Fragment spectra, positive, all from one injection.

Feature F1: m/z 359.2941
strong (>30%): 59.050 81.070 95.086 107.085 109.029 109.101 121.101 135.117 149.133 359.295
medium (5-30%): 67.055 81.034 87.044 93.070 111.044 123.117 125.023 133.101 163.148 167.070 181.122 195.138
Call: Composition C24H39O2+; not identified further. Estimated probability 1.00. Retention time: 335 s.
Peak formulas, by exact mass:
59.050: C3H7O+
67.055: C5H7+
81.034: C5H5O+
81.070: C6H9+
87.044: C4H7O2+
93.070: C7H9+
95.086: C7H11+
107.085: C8H11+
109.029: C6H5O2+
109.101: C8H13+
111.044: C6H7O2+
121.101: C9H13+
123.117: C9H15+
133.101: C10H13+
135.117: C10H15+
149.133: C11H17+
163.148: C12H19+
181.122: C11H17O2+
195.138: C12H19O2+
359.295: precursor

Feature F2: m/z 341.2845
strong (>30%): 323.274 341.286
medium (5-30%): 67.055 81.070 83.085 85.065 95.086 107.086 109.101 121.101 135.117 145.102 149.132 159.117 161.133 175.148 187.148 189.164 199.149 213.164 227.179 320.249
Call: Composition C24H37O+; not identified further. Estimated probability 1.00. Retention time: 336 s.
Peak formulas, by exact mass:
67.055: C5H7+
81.070: C6H9+
83.085: C6H11+
85.065: C5H9O+
95.086: C7H11+
107.086: C8H11+
109.101: C8H13+
121.101: C9H13+
135.117: C10H15+
145.102: C11H13+
149.132: C11H17+
159.117: C12H15+
161.133: C12H17+
175.148: C13H19+
187.148: C14H19+
189.164: C14H21+
199.149: C15H19+
213.164: C16H21+
227.179: C17H23+
323.274: C24H35+ loss of H2O
341.286: precursor

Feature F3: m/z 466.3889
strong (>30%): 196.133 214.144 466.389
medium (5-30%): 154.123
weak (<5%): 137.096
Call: Ion formula probably C28H52NO4+. Estimated probability 0.73. Retention time: 336 s.
Peak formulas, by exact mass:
154.123: C9H16NO+
196.133: C11H18NO2+
214.144: C11H20NO3+
466.389: precursor

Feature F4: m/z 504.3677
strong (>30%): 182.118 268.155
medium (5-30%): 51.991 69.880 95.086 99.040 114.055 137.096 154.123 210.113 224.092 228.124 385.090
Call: The ion is best explained as C30H50NO5+. Retention time: 337 s.
Peak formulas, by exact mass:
95.086: C7H11+
114.055: C5H8NO2+
137.096: C9H13O+
154.123: C9H16NO+
182.118: C10H16NO2+
210.113: C11H16NO3+
224.092: C11H14NO4+
268.155: C14H22NO4+

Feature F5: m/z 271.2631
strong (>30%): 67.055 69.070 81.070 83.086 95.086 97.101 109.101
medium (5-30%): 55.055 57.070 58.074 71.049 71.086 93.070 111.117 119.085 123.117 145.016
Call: Ion C17H35O2+, likely [M+H]+ of C17H34O2; structure open. Class: Fatty Acyls. Estimated probability 0.82. Retention time: 337 s.
Peak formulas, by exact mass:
55.055: C4H7+
57.070: C4H9+
67.055: C5H7+
69.070: C5H9+
71.049: C4H7O+
71.086: C5H11+
81.070: C6H9+
83.086: C6H11+
93.070: C7H9+
95.086: C7H11+
97.101: C7H13+
109.101: C8H13+
111.117: C8H15+
123.117: C9H15+

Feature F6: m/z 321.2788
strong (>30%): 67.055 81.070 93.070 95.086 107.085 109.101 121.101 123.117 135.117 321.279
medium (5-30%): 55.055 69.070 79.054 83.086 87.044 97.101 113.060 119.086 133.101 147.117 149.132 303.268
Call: Composition C21H37O2+; not identified further. Estimated probability 1.00. Retention time: 337 s.
Peak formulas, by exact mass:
55.055: C4H7+
67.055: C5H7+
69.070: C5H9+
79.054: C6H7+
81.070: C6H9+
83.086: C6H11+
87.044: C4H7O2+
93.070: C7H9+
95.086: C7H11+
97.101: C7H13+
107.085: C8H11+
109.101: C8H13+
113.060: C6H9O2+
119.086: C9H11+
121.101: C9H13+
123.117: C9H15+
133.101: C10H13+
135.117: C10H15+
147.117: C11H15+
149.132: C11H17+
303.268: C21H35O+ loss of H2O
321.279: precursor

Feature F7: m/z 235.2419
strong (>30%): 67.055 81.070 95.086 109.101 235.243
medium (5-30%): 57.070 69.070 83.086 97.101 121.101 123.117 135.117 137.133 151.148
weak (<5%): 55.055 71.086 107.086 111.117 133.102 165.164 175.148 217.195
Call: Composition C17H31+; not identified further. Estimated probability 1.00. Retention time: 338 s.
Peak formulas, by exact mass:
55.055: C4H7+
57.070: C4H9+
67.055: C5H7+
69.070: C5H9+
81.070: C6H9+
83.086: C6H11+
95.086: C7H11+
97.101: C7H13+
109.101: C8H13+
121.101: C9H13+
123.117: C9H15+
135.117: C10H15+
137.133: C10H17+ loss of C7H14
151.148: C11H19+ loss of C6H12
235.243: precursor
Candidates, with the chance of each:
heptadeca-8,10-dien-7-ol, CCCCCCC=CC=CC(O)CCCCCC as [M+H-H2O]+, p=0.14
heptadeca-9,11-dien-8-ol, CCCCCC=CC=CC(O)CCCCCCC as [M+H-H2O]+, p=0.14
heptadeca-7,9-dien-6-ol, CCCCCCCC=CC=CC(O)CCCCC as [M+H-H2O]+, p=0.13
3Z,6Z,9Z-Heptadecatriene, CCC=CCC=CCC=CCCCCCCC as [M+H]+, p=0.08
none of these, p=0.51

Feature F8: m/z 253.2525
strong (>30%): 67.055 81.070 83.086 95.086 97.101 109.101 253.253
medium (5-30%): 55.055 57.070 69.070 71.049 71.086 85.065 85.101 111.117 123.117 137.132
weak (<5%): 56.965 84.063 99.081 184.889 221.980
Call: Composition C17H33O+; not identified further. Estimated probability 1.00. Retention time: 338 s.
Peak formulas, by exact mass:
55.055: C4H7+
57.070: C4H9+
67.055: C5H7+
69.070: C5H9+
71.049: C4H7O+
71.086: C5H11+
81.070: C6H9+
83.086: C6H11+
85.065: C5H9O+
85.101: C6H13+
95.086: C7H11+
97.101: C7H13+
109.101: C8H13+
111.117: C8H15+
123.117: C9H15+
137.132: C10H17+
253.253: precursor

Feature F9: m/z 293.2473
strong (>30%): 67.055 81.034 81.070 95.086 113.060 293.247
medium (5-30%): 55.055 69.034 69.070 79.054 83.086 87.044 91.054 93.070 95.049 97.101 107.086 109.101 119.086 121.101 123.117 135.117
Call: Composition C19H33O2+; not identified further. Estimated probability 1.00. Retention time: 340 s.
Peak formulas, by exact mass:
55.055: C4H7+
67.055: C5H7+
69.034: C4H5O+
69.070: C5H9+
79.054: C6H7+
81.034: C5H5O+
81.070: C6H9+
83.086: C6H11+
87.044: C4H7O2+
91.054: C7H7+
93.070: C7H9+
95.049: C6H7O+
95.086: C7H11+
97.101: C7H13+
107.086: C8H11+
109.101: C8H13+
113.060: C6H9O2+
119.086: C9H11+
121.101: C9H13+
123.117: C9H15+
135.117: C10H15+
293.247: precursor
Candidates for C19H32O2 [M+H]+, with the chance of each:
1-hydroxynonadeca-2,5,10-trien-4-one, CCCCCCCCC=CCCCC=CC(=O)C=CCO, p=0.08
none of these, p=0.92

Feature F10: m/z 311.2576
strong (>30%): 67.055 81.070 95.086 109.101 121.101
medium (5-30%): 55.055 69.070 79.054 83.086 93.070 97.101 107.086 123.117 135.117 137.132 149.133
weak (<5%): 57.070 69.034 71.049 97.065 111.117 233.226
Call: Composition C19H35O3+; not identified further. Estimated probability 1.00. Retention time: 341 s.
Peak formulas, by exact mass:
55.055: C4H7+
57.070: C4H9+
67.055: C5H7+
69.070: C5H9+
71.049: C4H7O+
79.054: C6H7+
81.070: C6H9+
83.086: C6H11+
93.070: C7H9+
95.086: C7H11+
97.101: C7H13+
107.086: C8H11+
109.101: C8H13+
121.101: C9H13+
123.117: C9H15+
135.117: C10H15+
137.132: C10H17+
149.133: C11H17+
233.226: C17H29+ loss of C2H6O3

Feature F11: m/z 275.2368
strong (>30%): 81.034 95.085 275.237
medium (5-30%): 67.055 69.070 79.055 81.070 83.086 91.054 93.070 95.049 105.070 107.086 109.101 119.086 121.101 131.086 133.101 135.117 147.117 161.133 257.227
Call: Composition C19H31O+; not identified further. Estimated probability 1.00. Retention time: 341 s.
Peak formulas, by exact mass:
67.055: C5H7+
69.070: C5H9+
79.055: C6H7+
81.034: C5H5O+
81.070: C6H9+
83.086: C6H11+
91.054: C7H7+
93.070: C7H9+
95.049: C6H7O+
95.085: C7H11+
105.070: C8H9+
107.086: C8H11+
109.101: C8H13+
119.086: C9H11+
121.101: C9H13+
131.086: C10H11+
133.101: C10H13+
135.117: C10H15+
147.117: C11H15+
161.133: C12H17+
257.227: C19H29+ loss of H2O
275.237: precursor

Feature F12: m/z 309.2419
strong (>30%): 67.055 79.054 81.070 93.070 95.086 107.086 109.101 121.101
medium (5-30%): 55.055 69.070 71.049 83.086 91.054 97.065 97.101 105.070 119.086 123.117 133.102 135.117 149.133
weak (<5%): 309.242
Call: Composition C19H33O3+; not identified further. Estimated probability 1.00. Retention time: 343 s.
Peak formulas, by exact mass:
55.055: C4H7+
67.055: C5H7+
69.070: C5H9+
71.049: C4H7O+
79.054: C6H7+
81.070: C6H9+
83.086: C6H11+
91.054: C7H7+
93.070: C7H9+
95.086: C7H11+
97.065: C6H9O+
97.101: C7H13+
105.070: C8H9+
107.086: C8H11+
109.101: C8H13+
119.086: C9H11+
121.101: C9H13+
123.117: C9H15+
133.102: C10H13+
135.117: C10H15+
149.133: C11H17+
309.242: precursor

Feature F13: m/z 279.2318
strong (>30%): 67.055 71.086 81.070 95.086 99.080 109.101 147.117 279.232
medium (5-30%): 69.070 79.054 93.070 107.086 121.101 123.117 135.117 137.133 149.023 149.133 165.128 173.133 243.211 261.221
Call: Composition C18H31O2+; not identified further. Estimated probability 1.00. Retention time: 343 s.
Peak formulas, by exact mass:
67.055: C5H7+
69.070: C5H9+
71.086: C5H11+
79.054: C6H7+
81.070: C6H9+
93.070: C7H9+
95.086: C7H11+
99.080: C6H11O+
107.086: C8H11+
109.101: C8H13+
121.101: C9H13+
123.117: C9H15+
135.117: C10H15+
137.133: C10H17+
147.117: C11H15+
149.133: C11H17+
165.128: C11H17O+
243.211: C18H27+ loss of 2 H2O
261.221: C18H29O+ loss of H2O
279.232: precursor

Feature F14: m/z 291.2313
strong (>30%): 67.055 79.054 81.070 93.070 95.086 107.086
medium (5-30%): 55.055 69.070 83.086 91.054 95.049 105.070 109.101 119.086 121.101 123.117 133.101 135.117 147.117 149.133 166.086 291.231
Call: Composition C19H31O2+; not identified further. Estimated probability 1.00. Retention time: 343 s.
Peak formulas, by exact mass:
55.055: C4H7+
67.055: C5H7+
69.070: C5H9+
79.054: C6H7+
81.070: C6H9+
83.086: C6H11+
91.054: C7H7+
93.070: C7H9+
95.049: C6H7O+
95.086: C7H11+
105.070: C8H9+
107.086: C8H11+
109.101: C8H13+
119.086: C9H11+
121.101: C9H13+
123.117: C9H15+
133.101: C10H13+
135.117: C10H15+
147.117: C11H15+
149.133: C11H17+
291.231: precursor

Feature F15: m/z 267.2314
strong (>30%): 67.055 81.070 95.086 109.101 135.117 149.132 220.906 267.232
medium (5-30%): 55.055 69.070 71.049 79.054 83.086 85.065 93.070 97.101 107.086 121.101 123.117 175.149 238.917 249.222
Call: Composition C17H31O2+; not identified further. Estimated probability 0.99. Retention time: 344 s.
Peak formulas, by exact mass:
55.055: C4H7+
67.055: C5H7+
69.070: C5H9+
71.049: C4H7O+
79.054: C6H7+
81.070: C6H9+
83.086: C6H11+
85.065: C5H9O+
93.070: C7H9+
95.086: C7H11+
97.101: C7H13+
107.086: C8H11+
109.101: C8H13+
121.101: C9H13+
123.117: C9H15+
135.117: C10H15+
149.132: C11H17+
249.222: C17H29O+ loss of H2O
267.232: precursor

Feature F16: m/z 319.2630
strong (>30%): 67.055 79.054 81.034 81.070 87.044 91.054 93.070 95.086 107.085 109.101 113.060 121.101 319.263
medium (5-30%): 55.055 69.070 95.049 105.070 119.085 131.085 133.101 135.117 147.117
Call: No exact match. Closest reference: FA 18:4 ([M+H]+ 277.2162), shifted by +42.0470 (+C3H6). Ion C21H35O2+, neutral C21H34O2. Probably C3H6 more (longer chain); the site is not known. The formula is firmer than the structure. Retention time: 345 s.
Peak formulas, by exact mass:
55.055: C4H7+
67.055: C5H7+
69.070: C5H9+
79.054: C6H7+
81.034: C5H5O+
81.070: C6H9+
91.054: C7H7+
93.070: C7H9+
95.049: C6H7O+
95.086: C7H11+
105.070: C8H9+
107.085: C8H11+
109.101: C8H13+
119.085: C9H11+
121.101: C9H13+
131.085: C10H11+
133.101: C10H13+
135.117: C10H15+
147.117: C11H15+
319.263: precursor

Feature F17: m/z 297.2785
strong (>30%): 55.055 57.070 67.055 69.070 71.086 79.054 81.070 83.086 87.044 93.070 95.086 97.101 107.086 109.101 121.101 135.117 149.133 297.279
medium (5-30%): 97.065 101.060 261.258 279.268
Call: Ion C19H37O2+, likely [M+H]+ of C19H36O2; structure open. Estimated probability 0.77. Retention time: 346 s.
Peak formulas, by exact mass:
55.055: C4H7+
57.070: C4H9+
67.055: C5H7+
69.070: C5H9+
71.086: C5H11+
79.054: C6H7+
81.070: C6H9+
83.086: C6H11+
87.044: C4H7O2+
93.070: C7H9+
95.086: C7H11+
97.065: C6H9O+
97.101: C7H13+
101.060: C5H9O2+
107.086: C8H11+
109.101: C8H13+
121.101: C9H13+
135.117: C10H15+
149.133: C11H17+
261.258: C19H33+ loss of 2 H2O
279.268: C19H35O+ loss of H2O
297.279: precursor

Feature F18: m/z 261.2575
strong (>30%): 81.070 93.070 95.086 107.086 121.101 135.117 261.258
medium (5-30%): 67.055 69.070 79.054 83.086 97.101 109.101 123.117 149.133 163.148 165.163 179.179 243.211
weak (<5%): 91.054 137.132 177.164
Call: Composition C19H33+; not identified further. Estimated probability 1.00. Co-elutes with F17, which gives this ion as a fragment: possibly formed in the source. Retention time: 347 s.
Peak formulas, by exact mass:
67.055: C5H7+
69.070: C5H9+
79.054: C6H7+
81.070: C6H9+
83.086: C6H11+
93.070: C7H9+
95.086: C7H11+
97.101: C7H13+
107.086: C8H11+
109.101: C8H13+
121.101: C9H13+
123.117: C9H15+
135.117: C10H15+
149.133: C11H17+
163.148: C12H19+ loss of C7H14
165.163: C12H21+ loss of C7H12
179.179: C13H23+ loss of C6H10
261.258: precursor

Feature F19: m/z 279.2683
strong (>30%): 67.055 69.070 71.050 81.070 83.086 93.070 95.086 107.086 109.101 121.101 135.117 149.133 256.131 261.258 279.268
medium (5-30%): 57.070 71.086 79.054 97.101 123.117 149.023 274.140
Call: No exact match. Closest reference: FA 18:1 ([M+H-H2O]+ 265.2526), shifted by +14.0157 (+CH2). That gives C19H35O+. Likely change: one more CH2 (methylated form or homolog). The scaffold is a hypothesis. Possibly an in-source product of F17. Retention time: 348 s.
Peak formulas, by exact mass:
57.070: C4H9+
67.055: C5H7+
69.070: C5H9+
71.050: C4H7O+
71.086: C5H11+
79.054: C6H7+
81.070: C6H9+
83.086: C6H11+
93.070: C7H9+
95.086: C7H11+
97.101: C7H13+
107.086: C8H11+
109.101: C8H13+
121.101: C9H13+
123.117: C9H15+
135.117: C10H15+
149.133: C11H17+
261.258: C19H33+ loss of H2O
279.268: precursor

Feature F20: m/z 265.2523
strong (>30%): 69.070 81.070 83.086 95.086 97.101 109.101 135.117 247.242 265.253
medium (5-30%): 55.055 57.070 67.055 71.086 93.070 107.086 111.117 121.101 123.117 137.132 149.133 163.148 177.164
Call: Composition C18H33O+; not identified further. Estimated probability 1.00. Retention time: 348 s.
Peak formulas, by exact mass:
55.055: C4H7+
57.070: C4H9+
67.055: C5H7+
69.070: C5H9+
71.086: C5H11+
81.070: C6H9+
83.086: C6H11+
93.070: C7H9+
95.086: C7H11+
97.101: C7H13+
107.086: C8H11+
109.101: C8H13+
111.117: C8H15+
121.101: C9H13+
123.117: C9H15+
135.117: C10H15+
137.132: C10H17+
149.133: C11H17+
163.148: C12H19+
177.164: C13H21+ loss of C5H12O
247.242: C18H31+ loss of H2O
265.253: precursor

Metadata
Species: Homo sapiens
Acquired on: Q Exactive
Sample metadata: time: 14 days after diet start; treatment: Rox diet; clinical group: rheumatoid arthritis; material: feces
Data set: Pilot Data - Human Rheumatoid arthritis
Tags: blood serum, blood plasma, fecal, human, metabolomics
Accession: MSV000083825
